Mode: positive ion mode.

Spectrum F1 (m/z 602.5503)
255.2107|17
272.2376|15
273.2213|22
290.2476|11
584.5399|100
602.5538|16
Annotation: Ion formula C39H72NO3+; adduct and structure open. Estimated probability 0.96.

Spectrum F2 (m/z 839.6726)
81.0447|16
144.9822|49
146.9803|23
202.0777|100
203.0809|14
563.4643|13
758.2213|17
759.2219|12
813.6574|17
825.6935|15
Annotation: Unassigned.

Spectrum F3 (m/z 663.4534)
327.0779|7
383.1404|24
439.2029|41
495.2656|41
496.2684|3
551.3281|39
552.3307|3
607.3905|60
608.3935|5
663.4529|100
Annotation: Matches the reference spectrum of Tris(2,4-di-tert-butylphenyl)phosphate. Formula C42H63O4P, ion [M+H]+, structure CC(C)(C)c1ccc(OP(=O)(Oc2ccc(C(C)(C)C)cc2C(C)(C)C)Oc2ccc(C(C)(C)C)cc2C(C)(C)C)c(C(C)(C)C)c1. (Organic phosphoric acids and derivatives). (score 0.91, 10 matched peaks).

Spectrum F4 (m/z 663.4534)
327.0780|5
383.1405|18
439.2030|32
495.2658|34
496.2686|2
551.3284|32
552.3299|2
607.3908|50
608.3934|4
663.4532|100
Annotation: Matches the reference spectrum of Tris(2,4-di-tert-butylphenyl)phosphate. Formula C42H63O4P, ion [M+H]+, structure CC(C)(C)c1ccc(OP(=O)(Oc2ccc(C(C)(C)C)cc2C(C)(C)C)Oc2ccc(C(C)(C)C)cc2C(C)(C)C)c(C(C)(C)C)c1. Belongs to Organic acids and derivatives / Organic phosphoric acids and derivatives. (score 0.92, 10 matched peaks).

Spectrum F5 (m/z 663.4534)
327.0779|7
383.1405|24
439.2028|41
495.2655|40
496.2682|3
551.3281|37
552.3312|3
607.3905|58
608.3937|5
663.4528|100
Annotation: Level 2: Tris(2,4-di-tert-butylphenyl)phosphate | C42H63O4P | [M+H]+ | CC(C)(C)c1ccc(OP(=O)(Oc2ccc(C(C)(C)C)cc2C(C)(C)C)Oc2ccc(C(C)(C)C)cc2C(C)(C)C)c(C(C)(C)C)c1 Stereochemistry is not determined. (Organic acids and derivatives > Organic phosphoric acids and derivatives). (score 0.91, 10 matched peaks).

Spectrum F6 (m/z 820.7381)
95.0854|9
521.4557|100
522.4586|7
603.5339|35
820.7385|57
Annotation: Likely formula C51H94O6 ([M+NH4]+, ion C51H98NO6+). Class: Glycerolipids. Estimated probability 1.00.

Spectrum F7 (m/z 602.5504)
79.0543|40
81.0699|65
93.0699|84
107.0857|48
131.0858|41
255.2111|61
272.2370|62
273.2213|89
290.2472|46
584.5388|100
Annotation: Ion formula probably C39H72NO3+. Estimated probability 0.76.

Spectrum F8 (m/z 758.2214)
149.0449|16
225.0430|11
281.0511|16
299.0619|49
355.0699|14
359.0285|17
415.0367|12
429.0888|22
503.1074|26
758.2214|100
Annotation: No annotation.

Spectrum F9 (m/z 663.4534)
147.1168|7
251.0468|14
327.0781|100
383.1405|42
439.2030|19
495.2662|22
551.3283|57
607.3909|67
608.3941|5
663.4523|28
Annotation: [M+H]+ of C42H63O4P. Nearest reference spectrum Tris(2,4-di-tert-butylphenyl)phosphate, CC(C)(C)c1ccc(OP(=O)(Oc2ccc(C(C)(C)C)cc2C(C)(C)C)Oc2ccc(C(C)(C)C)cc2C(C)(C)C)c(C(C)(C)C)c1; the fit is partial, so an isomer is as likely. Belongs to Organic acids and derivatives > Organic phosphoric acids and derivatives. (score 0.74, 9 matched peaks).

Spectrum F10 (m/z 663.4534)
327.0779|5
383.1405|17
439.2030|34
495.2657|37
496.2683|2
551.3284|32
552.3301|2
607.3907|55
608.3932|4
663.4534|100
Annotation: [M+H]+ of Tris(2,4-di-tert-butylphenyl)phosphate (C42H63O4P); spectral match. O(c1ccc(C(C)(C)C)cc1C(C)(C)C)P(=O)(Oc1ccc(C(C)(C)C)cc1C(C)(C)C)Oc1ccc(C(C)(C)C)cc1C(C)(C)C Stereochemistry is not determined. Class: Organic acids and derivatives / Organic phosphoric acids and derivatives.

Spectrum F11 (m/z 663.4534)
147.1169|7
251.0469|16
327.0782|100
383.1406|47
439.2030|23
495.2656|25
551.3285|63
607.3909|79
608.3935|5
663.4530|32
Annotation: C42H63O4P, [M+H]+: Tris(2,4-di-tert-butylphenyl)phosphate or an isomer (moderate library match). c1cc(OP(=O)(Oc2ccc(C(C)(C)C)cc2C(C)(C)C)Oc2ccc(C(C)(C)C)cc2C(C)(C)C)c(C(C)(C)C)cc1C(C)(C)C. (Organic acids and derivatives > Organic phosphoric acids and derivatives).

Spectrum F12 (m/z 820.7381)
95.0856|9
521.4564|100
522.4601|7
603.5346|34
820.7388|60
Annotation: Likely formula C51H94O6 ([M+NH4]+, ion C51H98NO6+). Class: Glycerolipids. Estimated probability 1.00.

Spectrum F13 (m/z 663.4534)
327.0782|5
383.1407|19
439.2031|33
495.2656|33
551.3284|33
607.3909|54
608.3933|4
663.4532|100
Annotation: [M+H]+, C42H63O4P, CC(C)(C)c1ccc(OP(=O)(Oc2ccc(C(C)(C)C)cc2C(C)(C)C)Oc2ccc(C(C)(C)C)cc2C(C)(C)C)c(C(C)(C)C)c1, Tris(2,4-di-tert-butylphenyl)phosphate [level 2]. (Organic acids and derivatives > Organic phosphoric acids and derivatives).

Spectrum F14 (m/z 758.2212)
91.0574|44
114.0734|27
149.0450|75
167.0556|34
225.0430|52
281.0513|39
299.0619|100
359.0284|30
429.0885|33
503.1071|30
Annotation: Unassigned.

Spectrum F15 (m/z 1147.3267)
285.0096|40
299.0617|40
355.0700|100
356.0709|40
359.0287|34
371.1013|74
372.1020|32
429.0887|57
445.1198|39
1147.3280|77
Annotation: No annotation.

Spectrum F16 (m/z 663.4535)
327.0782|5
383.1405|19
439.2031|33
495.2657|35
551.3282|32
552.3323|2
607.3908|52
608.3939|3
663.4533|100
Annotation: Level 2: Tris(2,4-di-tert-butylphenyl)phosphate | C42H63O4P | [M+H]+ | CC(C)(C)c1ccc(OP(=O)(Oc2ccc(C(C)(C)C)cc2C(C)(C)C)Oc2ccc(C(C)(C)C)cc2C(C)(C)C)c(C(C)(C)C)c1. Class: Organic acids and derivatives > Organic phosphoric acids and derivatives.

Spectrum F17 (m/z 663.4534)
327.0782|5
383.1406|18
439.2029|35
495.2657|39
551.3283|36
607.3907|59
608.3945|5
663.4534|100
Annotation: [M+H]+ of Tris(2,4-di-tert-butylphenyl)phosphate (C42H63O4P); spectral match. c1(C(C)(C)C)cc(C(C)(C)C)ccc1OP(=O)(Oc1ccc(C(C)(C)C)cc1C(C)(C)C)Oc1ccc(C(C)(C)C)cc1C(C)(C)C. Compound class: Organic phosphoric acids and derivatives.

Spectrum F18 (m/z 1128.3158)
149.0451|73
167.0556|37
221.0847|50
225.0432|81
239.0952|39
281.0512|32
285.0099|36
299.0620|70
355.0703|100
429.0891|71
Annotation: Unknown.

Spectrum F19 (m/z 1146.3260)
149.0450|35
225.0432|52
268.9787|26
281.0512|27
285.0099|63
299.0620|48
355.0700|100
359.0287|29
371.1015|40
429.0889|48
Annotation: Not annotated.

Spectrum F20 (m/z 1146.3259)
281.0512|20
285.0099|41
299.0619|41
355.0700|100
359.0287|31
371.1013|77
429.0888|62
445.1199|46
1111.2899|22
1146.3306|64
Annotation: No annotation.

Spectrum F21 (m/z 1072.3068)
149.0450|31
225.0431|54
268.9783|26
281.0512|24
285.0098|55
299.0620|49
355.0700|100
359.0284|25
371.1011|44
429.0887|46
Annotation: Unknown.

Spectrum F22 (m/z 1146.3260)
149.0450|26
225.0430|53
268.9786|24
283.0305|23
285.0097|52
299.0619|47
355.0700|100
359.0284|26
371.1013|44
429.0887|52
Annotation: Unknown.

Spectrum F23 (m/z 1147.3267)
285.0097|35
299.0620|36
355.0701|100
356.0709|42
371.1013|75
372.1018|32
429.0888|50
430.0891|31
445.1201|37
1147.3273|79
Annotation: No annotation.

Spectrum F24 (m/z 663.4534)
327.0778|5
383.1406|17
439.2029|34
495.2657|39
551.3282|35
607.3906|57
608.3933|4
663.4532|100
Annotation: Neutral formula C42H63O4P ([M+H]+); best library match Tris(2,4-di-tert-butylphenyl)phosphate, SMILES CC(C)(C)c1ccc(OP(=O)(Oc2ccc(C(C)(C)C)cc2C(C)(C)C)Oc2ccc(C(C)(C)C)cc2C(C)(C)C)c(C(C)(C)C)c1. Class: Organic acids and derivatives > Organic phosphoric acids and derivatives.

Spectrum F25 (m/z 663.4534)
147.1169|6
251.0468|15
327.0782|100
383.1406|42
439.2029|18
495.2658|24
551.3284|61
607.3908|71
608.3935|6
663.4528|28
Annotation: Level 3: C42H63O4P | [M+H]+ | Tris(2,4-di-tert-butylphenyl)phosphate or isomer | CC(C)(C)c1ccc(OP(=O)(Oc2ccc(C(C)(C)C)cc2C(C)(C)C)Oc2ccc(C(C)(C)C)cc2C(C)(C)C)c(C(C)(C)C)c1. Belongs to Organic acids and derivatives > Organic phosphoric acids and derivatives. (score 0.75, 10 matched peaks).

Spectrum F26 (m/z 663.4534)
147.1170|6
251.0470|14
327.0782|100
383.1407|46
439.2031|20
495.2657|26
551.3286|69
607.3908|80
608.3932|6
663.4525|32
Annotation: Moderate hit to Tris(2,4-di-tert-butylphenyl)phosphate, CC(C)(C)c1ccc(OP(=O)(Oc2ccc(C(C)(C)C)cc2C(C)(C)C)Oc2ccc(C(C)(C)C)cc2C(C)(C)C)c(C(C)(C)C)c1; C42H63O4P as [M+H]+. The formula is firmer than the structure. Class: Organic acids and derivatives > Organic phosphoric acids and derivatives. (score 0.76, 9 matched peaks).

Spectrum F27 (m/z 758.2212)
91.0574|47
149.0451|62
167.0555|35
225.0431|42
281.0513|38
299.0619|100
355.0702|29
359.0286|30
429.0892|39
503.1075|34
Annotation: No confident match or formula.

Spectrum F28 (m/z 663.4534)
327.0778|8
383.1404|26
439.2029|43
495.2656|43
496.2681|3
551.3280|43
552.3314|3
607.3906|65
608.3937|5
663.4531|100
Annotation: Putatively Tris(2,4-di-tert-butylphenyl)phosphate (C42H63O4P, [M+H]+): CC(C)(C)c1ccc(OP(=O)(Oc2ccc(C(C)(C)C)cc2C(C)(C)C)Oc2ccc(C(C)(C)C)cc2C(C)(C)C)c(C(C)(C)C)c1. Belongs to Organic acids and derivatives > Organic phosphoric acids and derivatives. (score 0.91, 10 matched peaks).

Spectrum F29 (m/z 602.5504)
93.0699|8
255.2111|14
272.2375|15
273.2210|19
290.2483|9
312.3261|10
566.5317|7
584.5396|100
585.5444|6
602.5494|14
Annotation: Ion formula probably C39H72NO3+. Estimated probability 0.88.

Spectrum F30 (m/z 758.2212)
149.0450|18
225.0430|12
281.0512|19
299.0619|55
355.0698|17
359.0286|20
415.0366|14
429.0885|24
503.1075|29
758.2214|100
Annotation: Not annotated.
